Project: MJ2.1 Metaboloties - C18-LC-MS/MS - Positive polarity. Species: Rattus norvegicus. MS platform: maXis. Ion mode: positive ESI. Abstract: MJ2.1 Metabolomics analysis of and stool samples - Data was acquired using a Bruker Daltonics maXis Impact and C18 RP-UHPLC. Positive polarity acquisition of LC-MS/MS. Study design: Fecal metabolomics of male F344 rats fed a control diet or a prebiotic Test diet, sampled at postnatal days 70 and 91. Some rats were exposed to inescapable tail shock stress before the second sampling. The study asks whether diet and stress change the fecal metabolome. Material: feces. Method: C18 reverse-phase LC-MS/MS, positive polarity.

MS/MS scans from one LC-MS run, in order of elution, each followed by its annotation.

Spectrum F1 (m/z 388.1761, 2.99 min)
70.0655 5 C4H8N+
84.0810 13 C5H10N+
86.0965 23 C5H12N+
121.0650 46 C8H9O+
180.1021 13 C10H14NO2+
224.1279 32 C12H18NO3+
236.0923 7 C12H14NO4+
250.1079 69 C13H16NO4+
268.1184 12 C13H18NO5+
388.1762 100 precursor
What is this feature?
Composition C21H26NO6+; not identified further. (p = 0.90)

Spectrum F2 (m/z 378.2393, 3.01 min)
70.0655 4
72.0810 34 C4H10N+
86.0965 100 C5H12N+
120.0807 10 C8H10N+
123.0806 3
166.0863 5 C9H12NO2+
185.1652 69 C10H21N2O+
213.1594 26 C11H21N2O2+
279.1711 3
323.1961 5 C17H27N2O4+
Annotation?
Ion C20H32N3O4+, likely [M+H]+ of C20H31N3O4; structure open. (p = 0.99).
Chance of each structure for C20H31N3O4 [M+H]+: Ile-Val-Phe, CCC(C)C(N)C(=O)NC(C(=O)NC(Cc1ccccc1)C(=O)O)C(C)C 44% | Leu-Val-Phe, CC(C)CC(N)C(=O)NC(C(=O)NC(Cc1ccccc1)C(=O)O)C(C)C 4% | Val-Ile-Phe, CCC(C)C(NC(=O)C(N)C(C)C)C(=O)NC(Cc1ccccc1)C(=O)O 3% | not listed 49%

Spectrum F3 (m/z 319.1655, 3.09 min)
86.0966 19 C5H12N+
124.0757 11 C7H10NO+
126.0219 11
188.0704 9 C11H10NO2+
246.1361 18 C14H18N2O2+•
247.1443 11 C14H19N2O2+
257.1648 83 C16H21N2O+
283.1439 20 C17H19N2O2+
301.1540 87 C17H21N2O3+
319.1652 100 precursor
What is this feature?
Ion C17H23N2O4+, likely [M+H]+ of C17H22N2O4; structure open. (p = 0.89)

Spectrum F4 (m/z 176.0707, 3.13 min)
55.9349 8
106.9920 7
125.0027 22
128.9509 24
130.0653 100 C9H8N+ indolylmethyl (quinolinium)
131.0687 6
135.9456 11
146.9617 21
153.9554 10
176.0699 10 precursor
Annotation?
Best structure, with high confidence: Indole-3-acetic acid, O=C(O)Cc1c[nH]c2ccccc12 (C10H9NO2, [M+H]+). Class: Indoles and derivatives. (p = 0.90).
Chance of each structure for C10H9NO2 [M+H]+: Indole-3-acetic acid, O=C(O)Cc1c[nH]c2ccccc12 90% | not listed 10%

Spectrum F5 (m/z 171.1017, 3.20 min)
55.0548 97 C4H7+
72.0446 36
83.0857 63 C6H11+
88.9527 35
89.0710 58
97.1013 100 C7H13+
107.0858 22 C8H11+
125.0965 33 C8H13O+
130.9665 32
148.9772 100
Best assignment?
Composition C9H15O3+; not identified further. (p = 1.00)

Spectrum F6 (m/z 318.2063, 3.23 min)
148.0757 6 C9H10NO+
166.0865 5 C9H12NO2+
194.0813 3
241.0978 3
283.1077 6
300.1256 3
300.1955 100 C19H26NO2+
301.1988 11
318.2066 75 precursor
Annotation?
Composition C19H28NO3+; not identified further. (p = 0.99)

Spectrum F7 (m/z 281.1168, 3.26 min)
107.0491 70 C7H7O+
133.0648 25 C9H9O+
145.0647 13 C10H9O+
159.0804 4 C11H11O+
161.0598 19 C10H9O2+
187.0753 24 C12H11O2+
221.0963 1
239.1073 7 C16H15O2+
263.1064 26 C18H15O2+
281.1167 100 precursor
What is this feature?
Composition C18H17O3+; not identified further. (p = 1.00)

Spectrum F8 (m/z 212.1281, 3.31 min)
55.0547 27 C4H7+
83.0857 70 C6H11+
88.0756 5 C4H10NO+
124.1124 8 C8H14N+
126.0913 100 C7H12NO+
138.1282 17 C9H16N+
152.1068 5 C9H14NO+
166.1231 17 C10H16NO+
194.1178 39 C11H16NO2+
212.1287 41 precursor
What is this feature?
Composition C11H18NO3+; not identified further. (p = 1.00)

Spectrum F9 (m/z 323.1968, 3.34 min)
108.0808 67 C7H10N+
124.0758 12 C7H10NO+
138.0917 11 C8H12NO+
150.0918 7 C9H12NO+
156.1018 8 C8H14NO2+
166.0863 18 C9H12NO2+
168.1020 100 C9H14NO2+
180.1020 73 C10H14NO2+
245.1651 10 C15H21N2O+
305.1847 20 C17H25N2O3+
Best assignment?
Tentative composition C17H27N2O4+. (p = 0.64)

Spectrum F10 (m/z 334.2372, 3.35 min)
81.0703 9 C6H9+
86.0965 33
95.0492 20 C6H7O+
121.1013 9 C9H13+
147.1168 8 C11H15+
203.1435 26 C14H19O+
210.1131 41 C11H16NO3+
249.1493 26 C15H21O3+
316.2302 9
334.2374 100 precursor
Identity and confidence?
Composition C20H32NO3+; not identified further. (p = 0.99)

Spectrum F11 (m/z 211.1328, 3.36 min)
81.0700 39 C6H9+
83.0857 26 C6H11+
105.0336 57 C7H5O+
105.0700 25 C8H9+
123.1169 38 C9H15+
126.0914 33
147.1168 62 C11H15+
149.0598 100 C9H9O2+
157.1012 15 C12H13+
175.1118 27 C12H15O+
What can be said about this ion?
Composition C12H19O3+; not identified further. (p = 1.00)

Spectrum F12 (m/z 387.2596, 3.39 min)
72.0812 8 C4H10N+
86.0965 100 C5H12N+
180.1019 8 C10H14NO2+
211.1449 17 C11H19N2O2+
224.1761 11 C12H22N3O+
256.1659 9 C12H22N3O3+
270.1810 64 C13H24N3O3+
369.2437 7
370.2343 6 C18H32N3O5+
387.2599 63 precursor
Identity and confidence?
Ion C18H35N4O5+, likely [M+H]+ of C18H34N4O5; structure open. (p = 0.98)

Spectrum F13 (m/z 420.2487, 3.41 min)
72.0811 31 C4H10N+
108.0807 13 C7H10N+
168.1021 40 C9H14NO2+
194.1049 25 C10H14N2O2+•
249.1601 35 C14H21N2O2+
277.1539 26 C15H21N2O3+
295.1650 42 C15H23N2O4+
321.1799 20 C17H25N2O4+
374.2442 9 C21H32N3O3+
420.2491 100 precursor
Best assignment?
Composition C22H34N3O5+; not identified further. (p = 0.98)

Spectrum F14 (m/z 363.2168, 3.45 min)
81.0702 30 C6H9+
95.0858 28 C7H11+
107.0856 25 C8H11+
119.0855 25 C9H11+
133.1010 32 C10H13+
145.1013 24 C11H13+
281.1909 30 C20H25O+
299.2002 100 C20H27O2+
317.2106 43 C20H29O3+
327.1948 26 C21H27O3+
Identity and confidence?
Ion C21H31O5+, likely [M+H]+ of C21H30O5; structure open. (p = 0.77)

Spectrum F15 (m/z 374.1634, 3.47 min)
81.0700 4 C6H9+
199.1125 5 C14H15O+
232.0949 6
241.1221 36 C16H17O2+
259.1322 42 C16H19O3+
277.1431 6 C16H21O4+
321.1151 31 C17H21O4S+
339.1262 100 C17H23O5S+
357.1374 14 C17H25O6S+
374.1612 11 precursor
Annotation?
Ion C17H28NO6S+, likely [M+NH4]+ of C17H24O6S; structure open. (p = 0.96)

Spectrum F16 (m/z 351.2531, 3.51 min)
107.0857 95 C8H11+
121.1009 68 C9H13+
133.1013 59 C10H13+
145.1013 100 C11H13+
147.1170 58 C11H15+
159.1173 63 C12H15+
171.1168 57 C13H15+
297.1841 82
297.2205 84 C21H29O+
315.2317 83 C21H31O2+
Annotation?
Formula only (level 4): ion C21H35O4+; adduct uncertain.

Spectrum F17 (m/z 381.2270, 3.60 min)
105.0701 34 C8H9+
131.0858 13 C10H11+
145.1016 14 C11H13+
147.1170 14 C11H15+
157.1015 23 C12H13+
263.1791 24 C20H23+
299.2006 14 C20H27O2+
327.1954 32 C21H27O3+
345.2060 100 C21H29O4+
363.2171 36 C21H31O5+
Best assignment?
Tentative composition C21H33O6+. (p = 0.78)

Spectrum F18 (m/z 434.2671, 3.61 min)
83.0855 13 C6H11+
86.0965 45 C5H12N+
108.0808 14 C7H10N+
168.1019 42 C9H14NO2+
180.1019 15 C10H14NO2+
194.1047 29 C10H14N2O2+•
263.1759 36 C15H23N2O2+
291.1697 25 C16H23N2O3+
309.1799 35 C16H25N2O4+
434.2647 100 precursor
What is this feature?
Composition C23H36N3O5+; not identified further. (p = 0.93)

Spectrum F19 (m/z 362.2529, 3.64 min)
81.0701 44 C6H9+
93.0701 45 C7H9+
95.0855 35 C7H11+
107.0855 36 C8H11+
133.1012 42 C10H13+
253.1953 40
273.1852 42 C18H25O2+
291.1952 100 C18H27O3+
309.2069 35 C18H29O4+
327.2319 62
Identity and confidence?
Ion C18H36NO6+, likely [M+NH4]+ of C18H32O6; structure open. (p = 0.96)

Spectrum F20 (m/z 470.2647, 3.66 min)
55.0549 5 C4H7+
83.0857 11 C6H11+
126.0916 10 C7H12NO+
166.0864 22 C9H12NO2+
180.1018 11 C10H14NO2+
285.1593 6 C17H21N2O2+
344.1733 5
345.1813 100 C19H25N2O4+
346.1848 10
470.2652 98 precursor
Annotation?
Composition C26H36N3O5+; not identified further. Possibly formed in the source. (p = 0.93)
